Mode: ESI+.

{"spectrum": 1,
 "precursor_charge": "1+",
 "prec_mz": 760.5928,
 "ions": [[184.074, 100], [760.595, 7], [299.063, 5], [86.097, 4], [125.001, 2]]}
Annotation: Ion C42H83NO8P+, likely [M+H]+ of C42H82NO8P; structure open. Elutes at 13.2 min. Collision energy 25.
Peaks: 86.097: C5H12N+ | 184.074: C5H15NO4P+ | 760.595: C42H83NO8P+ (precursor)

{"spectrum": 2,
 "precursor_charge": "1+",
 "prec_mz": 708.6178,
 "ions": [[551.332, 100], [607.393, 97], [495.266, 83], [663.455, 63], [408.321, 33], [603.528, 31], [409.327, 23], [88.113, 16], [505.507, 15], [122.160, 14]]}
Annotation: Unassigned. Elutes at 13.2 min. Collision energy 25.

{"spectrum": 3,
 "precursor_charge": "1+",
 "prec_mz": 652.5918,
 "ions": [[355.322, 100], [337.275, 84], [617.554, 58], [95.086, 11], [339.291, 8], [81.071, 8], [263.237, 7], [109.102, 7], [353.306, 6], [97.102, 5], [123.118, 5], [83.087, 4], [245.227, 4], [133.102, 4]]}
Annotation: diacylglycerol; DG 18:2_19:0; C40H74O5; [M+NH4]+. Double-bond positions are not determined. Elutes at 13.3 min. Collision energy 25.
Peaks: 81.071: C6H9+ | 83.087: C6H11+ | 95.086: C7H11+ | 97.102: C7H13+ | 109.102: C8H13+ | 123.118: C9H15+ | 339.291: C21H39O3+ | 617.554: C40H73O4+ (loss of H2O + NH3)

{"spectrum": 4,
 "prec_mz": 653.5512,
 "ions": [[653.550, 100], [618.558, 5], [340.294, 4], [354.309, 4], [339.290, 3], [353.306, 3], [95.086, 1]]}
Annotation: No confident match or formula. Elutes at 13.1 min. Collision energy 25.

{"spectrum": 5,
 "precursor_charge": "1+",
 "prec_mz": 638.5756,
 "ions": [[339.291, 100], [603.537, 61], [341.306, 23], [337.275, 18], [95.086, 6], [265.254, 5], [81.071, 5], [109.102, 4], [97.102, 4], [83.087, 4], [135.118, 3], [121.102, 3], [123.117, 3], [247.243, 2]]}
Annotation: Lipid: DG 18:1_18:1 (C39H72O5, [M+NH4]+). Elutes at 12.9 min. Collision energy 25.
Peaks: 81.071: C6H9+ | 95.086: C7H11+ | 109.102: C8H13+ | 265.254: C18H33O+ | 603.537: C39H71O4+ (loss of H2O + NH3)

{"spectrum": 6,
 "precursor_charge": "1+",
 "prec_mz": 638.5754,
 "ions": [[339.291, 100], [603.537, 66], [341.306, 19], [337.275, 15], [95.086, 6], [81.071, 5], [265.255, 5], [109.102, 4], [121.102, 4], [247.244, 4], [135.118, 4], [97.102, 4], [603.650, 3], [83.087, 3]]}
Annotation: DG 18:1_18:1, C39H72O5, [M+NH4]+; diacylglycerol by its class-specific fragments. Elutes at 13.0 min. Collision energy 25.
Peaks: 81.071: C6H9+ | 95.086: C7H11+ | 109.102: C8H13+ | 265.255: C18H33O+ | 603.537: C39H71O4+ (loss of H2O + NH3)

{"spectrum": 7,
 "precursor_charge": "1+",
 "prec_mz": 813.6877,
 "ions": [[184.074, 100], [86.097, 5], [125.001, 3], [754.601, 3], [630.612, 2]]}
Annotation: Fragments are those of a sphingomyelin. Mass fits SM 42:2;O2, C47H93N2O6P, as [M+H]+. Sum composition; the individual chains are not resolved. Elutes at 13.0 min. Collision energy 25.
Peaks: 86.097: C5H12N+ | 184.074: C5H15NO4P+

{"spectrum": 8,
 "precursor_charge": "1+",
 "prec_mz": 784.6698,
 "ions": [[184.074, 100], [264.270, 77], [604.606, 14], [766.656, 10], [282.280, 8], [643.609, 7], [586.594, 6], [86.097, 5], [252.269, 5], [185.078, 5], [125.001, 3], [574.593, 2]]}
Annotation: HexCer 18:1;O2/22:0, C46H89NO8, [M+H]+; hexosylceramide by its class-specific fragments. Double-bond positions are not determined. Elutes at 13.0 min. Collision energy 25.
Peaks: 264.270: C18H34N+ | 604.606: C40H78NO2+ | 643.609: C43H79O3+

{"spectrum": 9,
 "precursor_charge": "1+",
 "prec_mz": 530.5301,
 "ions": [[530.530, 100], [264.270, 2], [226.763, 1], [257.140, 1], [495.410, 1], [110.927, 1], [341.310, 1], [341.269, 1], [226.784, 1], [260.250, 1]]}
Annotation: Unknown. Elutes at 13.3 min. Collision energy 25.

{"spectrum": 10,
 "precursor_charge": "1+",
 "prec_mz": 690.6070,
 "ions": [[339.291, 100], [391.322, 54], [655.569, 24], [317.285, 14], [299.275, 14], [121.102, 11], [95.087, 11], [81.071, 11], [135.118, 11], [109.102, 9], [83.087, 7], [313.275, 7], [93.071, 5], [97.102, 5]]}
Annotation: diacylglycerol; DG 18:1_22:3; C43H76O5; [M+NH4]+. Chain lengths come from the fragments; sn-positions and double-bond positions are open. Elutes at 13.1 min. Collision energy 25.
Peaks: 81.071: C6H9+ | 83.087: C6H11+ | 93.071: C7H9+ | 95.087: C7H11+ | 97.102: C7H13+ | 109.102: C8H13+ | 135.118: C10H15+ | 391.322: C25H43O3+ | 655.569: C43H75O4+ (loss of H2O + NH3)

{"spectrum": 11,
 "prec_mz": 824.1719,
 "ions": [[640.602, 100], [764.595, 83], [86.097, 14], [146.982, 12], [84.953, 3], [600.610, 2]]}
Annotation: Not annotated. Elutes at 13.0 min. Collision energy 25.

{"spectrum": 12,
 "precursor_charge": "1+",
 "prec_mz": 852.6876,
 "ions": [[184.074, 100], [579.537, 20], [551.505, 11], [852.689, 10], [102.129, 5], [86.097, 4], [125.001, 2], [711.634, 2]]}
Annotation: Lipid: PC O-42:4 (C50H94NO7P, [M+H]+). Elutes at 13.2 min. Collision energy 25.
Peaks: 86.097: C5H12N+ | 102.129: C6H16N+ | 184.074: C5H15NO4P+ | 579.537: C37H71O4+ | 852.689: C50H95NO7P+ (precursor)

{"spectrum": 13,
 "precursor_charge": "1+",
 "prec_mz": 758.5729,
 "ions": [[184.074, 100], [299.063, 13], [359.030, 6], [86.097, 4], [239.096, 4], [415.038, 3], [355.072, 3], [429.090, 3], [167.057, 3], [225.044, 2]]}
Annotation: phosphatidylcholine; PC 34:2; C42H80NO8P; [M+H]+. Elutes at 12.9 min. Collision energy 25.
Peaks: 184.074: C5H15NO4P+

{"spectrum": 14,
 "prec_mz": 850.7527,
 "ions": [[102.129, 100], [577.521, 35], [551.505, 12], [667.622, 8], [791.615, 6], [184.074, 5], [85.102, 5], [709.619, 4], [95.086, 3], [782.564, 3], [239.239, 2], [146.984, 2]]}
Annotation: Not annotated. Elutes at 13.2 min. Collision energy 25.

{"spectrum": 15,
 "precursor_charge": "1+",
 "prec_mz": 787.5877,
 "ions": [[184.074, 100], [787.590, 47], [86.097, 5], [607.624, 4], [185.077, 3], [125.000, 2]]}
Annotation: No confident match or formula. Elutes at 13.2 min. Collision energy 25.

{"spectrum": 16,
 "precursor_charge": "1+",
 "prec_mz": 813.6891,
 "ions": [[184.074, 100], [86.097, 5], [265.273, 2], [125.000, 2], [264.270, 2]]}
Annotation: SM 42:2;O2, C47H93N2O6P, [M+H]+; sphingomyelin by its class-specific fragments. Sum composition; the individual chains are not resolved. Elutes at 12.8 min. Collision energy 25.
Peaks: 86.097: C5H12N+ | 184.074: C5H15NO4P+

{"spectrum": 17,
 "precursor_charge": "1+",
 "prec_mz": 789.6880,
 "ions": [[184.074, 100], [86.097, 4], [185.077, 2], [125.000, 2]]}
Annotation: Fragments are those of a sphingomyelin. Mass fits SM 40:0;O2, C45H93N2O6P, as [M+H]+. Elutes at 13.0 min. Collision energy 25.
Peaks: 184.074: C5H15NO4P+

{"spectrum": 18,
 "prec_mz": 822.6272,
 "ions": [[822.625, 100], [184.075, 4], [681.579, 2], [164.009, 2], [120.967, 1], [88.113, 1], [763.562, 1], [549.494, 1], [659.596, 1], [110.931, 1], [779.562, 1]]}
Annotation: Unknown. Elutes at 12.9 min. Collision energy 25.

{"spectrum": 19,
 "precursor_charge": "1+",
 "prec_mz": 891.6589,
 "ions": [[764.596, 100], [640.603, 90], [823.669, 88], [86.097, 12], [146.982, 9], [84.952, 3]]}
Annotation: Not annotated. Elutes at 13.0 min. Collision energy 25.

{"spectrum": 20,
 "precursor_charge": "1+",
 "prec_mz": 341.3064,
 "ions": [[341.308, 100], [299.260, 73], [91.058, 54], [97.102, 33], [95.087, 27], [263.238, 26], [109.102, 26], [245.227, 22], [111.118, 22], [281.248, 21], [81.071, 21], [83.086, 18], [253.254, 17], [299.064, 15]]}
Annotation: The ion is C21H41O3+. May be an in-source fragment. Elutes at 13.1 min. Collision energy 25.
Peaks: 81.071: C6H9+ | 83.086: C6H11+ | 95.087: C7H11+ | 97.102: C7H13+ | 109.102: C8H13+ | 111.118: C8H15+ | 253.254: C17H33O+ (loss of C4H8O2) | 263.238: C18H31O+ (loss of C3H10O2) | 299.260: C18H35O3+ (loss of C3H6) | 341.308: C21H41O3+ (precursor)

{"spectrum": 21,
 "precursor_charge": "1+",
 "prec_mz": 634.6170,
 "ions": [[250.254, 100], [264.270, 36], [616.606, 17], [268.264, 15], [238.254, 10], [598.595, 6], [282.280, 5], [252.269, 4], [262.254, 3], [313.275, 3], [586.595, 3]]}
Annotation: Fragments are those of a ceramide. Mass fits Cer 41:2;O2, C41H79NO3, as [M+H]+. Only the total of carbons and double bonds is known. Elutes at 13.2 min. Collision energy 25.
Peaks: 598.595: C41H76NO+ (loss of 2 H2O) | 616.606: C41H78NO2+ (loss of H2O)

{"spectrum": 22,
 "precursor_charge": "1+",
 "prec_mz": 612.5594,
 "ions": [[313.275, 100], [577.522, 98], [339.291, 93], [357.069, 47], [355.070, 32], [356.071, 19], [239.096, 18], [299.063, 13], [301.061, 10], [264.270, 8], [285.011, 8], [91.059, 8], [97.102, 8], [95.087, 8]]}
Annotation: [M+NH4]+ of DG 16:0_18:1, C37H70O5 (rule-based lipid annotation). Elutes at 13.1 min. Collision energy 25.
Peaks: 95.087: C7H11+ | 97.102: C7H13+ | 264.270: C18H34N+ | 577.522: C37H69O4+ (loss of H2O + NH3)

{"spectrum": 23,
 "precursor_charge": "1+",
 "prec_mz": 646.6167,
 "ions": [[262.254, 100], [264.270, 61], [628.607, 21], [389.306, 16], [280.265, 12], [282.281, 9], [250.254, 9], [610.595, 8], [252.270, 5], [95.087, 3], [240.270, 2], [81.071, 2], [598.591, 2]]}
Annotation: [M+H]+ of Cer 42:3;O2, C42H79NO3 (rule-based lipid annotation). Elutes at 13.0 min. Collision energy 25.
Peaks: 250.254: C17H32N+ | 252.270: C17H34N+ | 280.265: C18H34NO+ | 282.281: C18H36NO+ | 610.595: C42H76NO+ (loss of 2 H2O) | 628.607: C42H78NO2+ (loss of H2O)

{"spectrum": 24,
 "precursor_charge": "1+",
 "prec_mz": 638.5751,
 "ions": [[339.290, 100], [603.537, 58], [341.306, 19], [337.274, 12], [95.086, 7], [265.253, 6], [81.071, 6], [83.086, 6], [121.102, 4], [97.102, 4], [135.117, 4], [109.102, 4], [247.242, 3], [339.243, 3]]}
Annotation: DG 18:1_18:1, C39H72O5, [M+NH4]+; diacylglycerol by its class-specific fragments. Double-bond positions are not determined. Elutes at 13.2 min. Collision energy 25.
Peaks: 81.071: C6H9+ | 83.086: C6H11+ | 95.086: C7H11+ | 97.102: C7H13+ | 135.117: C10H15+ | 603.537: C39H71O4+ (loss of H2O + NH3)

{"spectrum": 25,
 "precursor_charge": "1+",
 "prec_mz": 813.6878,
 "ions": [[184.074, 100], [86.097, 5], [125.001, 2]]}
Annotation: SM 42:2;O2, C47H93N2O6P, [M+H]+; sphingomyelin by its class-specific fragments. Elutes at 13.1 min. Collision energy 25.
Peaks: 86.097: C5H12N+ | 184.074: C5H15NO4P+

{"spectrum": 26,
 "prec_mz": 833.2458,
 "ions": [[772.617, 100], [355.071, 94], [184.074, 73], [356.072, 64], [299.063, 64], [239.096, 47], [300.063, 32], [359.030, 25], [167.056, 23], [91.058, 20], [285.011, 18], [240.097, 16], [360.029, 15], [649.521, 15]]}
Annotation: Unassigned. Elutes at 13.3 min. Collision energy 25.

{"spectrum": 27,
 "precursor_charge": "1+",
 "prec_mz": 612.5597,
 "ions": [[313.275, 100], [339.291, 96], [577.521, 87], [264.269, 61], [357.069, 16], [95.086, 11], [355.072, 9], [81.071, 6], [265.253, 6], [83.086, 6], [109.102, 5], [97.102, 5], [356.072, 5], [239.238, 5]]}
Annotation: Level 3: DG 16:0_18:1 | C37H70O5 | [M+NH4]+. Chain lengths come from the fragments; sn-positions and double-bond positions are open. Elutes at 12.8 min. Collision energy 25.
Peaks: 81.071: C6H9+ | 83.086: C6H11+ | 95.086: C7H11+ | 97.102: C7H13+ | 109.102: C8H13+

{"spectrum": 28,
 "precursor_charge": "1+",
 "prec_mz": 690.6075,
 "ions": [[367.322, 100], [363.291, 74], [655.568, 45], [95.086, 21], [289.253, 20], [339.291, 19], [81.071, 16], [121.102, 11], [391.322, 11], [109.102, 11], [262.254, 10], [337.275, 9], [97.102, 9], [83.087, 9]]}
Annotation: Fragments are those of a diacylglycerol. Mass fits DG 20:1_20:3, C43H76O5, as [M+NH4]+. Chain lengths come from the fragments; sn-positions and double-bond positions are open. Elutes at 12.9 min. Collision energy 25.
Peaks: 81.071: C6H9+ | 83.087: C6H11+ | 95.086: C7H11+ | 97.102: C7H13+ | 109.102: C8H13+ | 262.254: C18H32N+ | 337.275: C21H37O3+ | 339.291: C21H39O3+ | 363.291: C23H39O3+ | 367.322: C23H43O3+

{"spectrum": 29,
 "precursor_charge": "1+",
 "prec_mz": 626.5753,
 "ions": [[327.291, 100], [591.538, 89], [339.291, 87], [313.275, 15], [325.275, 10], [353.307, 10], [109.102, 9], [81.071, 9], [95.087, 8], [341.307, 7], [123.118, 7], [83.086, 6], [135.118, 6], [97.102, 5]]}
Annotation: diacylglycerol; DG 17:0_18:1; C38H72O5; [M+NH4]+. Chain lengths come from the fragments; sn-positions and double-bond positions are open. Elutes at 13.1 min. Collision energy 25.
Peaks: 81.071: C6H9+ | 83.086: C6H11+ | 95.087: C7H11+ | 97.102: C7H13+ | 109.102: C8H13+ | 123.118: C9H15+ | 135.118: C10H15+ | 313.275: C19H37O3+ | 327.291: C20H39O3+ | 341.307: C21H41O3+ | 353.307: C22H41O3+ | 591.538: C38H71O4+ (loss of H2O + NH3)

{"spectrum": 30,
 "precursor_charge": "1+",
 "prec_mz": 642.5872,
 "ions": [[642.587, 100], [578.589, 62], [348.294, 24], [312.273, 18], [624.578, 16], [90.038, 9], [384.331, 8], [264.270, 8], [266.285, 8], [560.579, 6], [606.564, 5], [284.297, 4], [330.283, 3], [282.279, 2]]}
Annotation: No annotation. Elutes at 13.0 min. Collision energy 25.

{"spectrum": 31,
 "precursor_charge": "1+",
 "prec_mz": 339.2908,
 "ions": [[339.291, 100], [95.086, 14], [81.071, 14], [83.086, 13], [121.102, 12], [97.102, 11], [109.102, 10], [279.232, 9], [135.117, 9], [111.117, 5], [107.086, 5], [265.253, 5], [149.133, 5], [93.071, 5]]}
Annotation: The ion is C21H39O3+. Likely class: Glycerolipids. May be an in-source fragment. Co-elutes with scan 28, which gives this ion as a fragment: possibly formed in the source. Elutes at 12.9 min. Collision energy 25.
Peaks: 81.071: C6H9+ | 83.086: C6H11+ | 93.071: C7H9+ | 95.086: C7H11+ | 97.102: C7H13+ | 107.086: C8H11+ | 109.102: C8H13+ | 111.117: C8H15+ | 135.117: C10H15+ | 149.133: C11H17+ | 339.291: C21H39O3+ (precursor)

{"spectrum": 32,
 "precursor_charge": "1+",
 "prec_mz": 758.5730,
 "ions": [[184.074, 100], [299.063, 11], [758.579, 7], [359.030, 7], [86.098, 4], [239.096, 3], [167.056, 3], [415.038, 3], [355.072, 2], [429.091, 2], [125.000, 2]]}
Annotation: PC 34:2, C42H80NO8P, [M+H]+; phosphatidylcholine by its class-specific fragments. Elutes at 13.1 min. Collision energy 25.
Peaks: 184.074: C5H15NO4P+ | 758.579: C42H81NO8P+ (precursor)

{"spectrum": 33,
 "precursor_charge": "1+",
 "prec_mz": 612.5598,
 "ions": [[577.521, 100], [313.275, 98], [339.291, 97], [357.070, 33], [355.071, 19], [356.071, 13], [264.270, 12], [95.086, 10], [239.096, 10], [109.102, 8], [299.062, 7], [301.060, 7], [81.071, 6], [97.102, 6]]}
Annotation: Level 3: DG 16:0_18:1 | C37H70O5 | [M+NH4]+. Double-bond positions are not determined. Elutes at 12.9 min. Collision energy 25.
Peaks: 81.071: C6H9+ | 95.086: C7H11+ | 97.102: C7H13+ | 109.102: C8H13+ | 264.270: C18H34N+ | 339.291: C21H39O3+

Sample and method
Acquired on: Thermo Q Exactive Plus Orbitrap
This injection: method: positive mode, reversed phase C18; run type: pooled QC; chromatography: Reversed phase; ACQUITY UPLC CSH C18 (100 x 2.1mm,1.7um); material: Liver
Data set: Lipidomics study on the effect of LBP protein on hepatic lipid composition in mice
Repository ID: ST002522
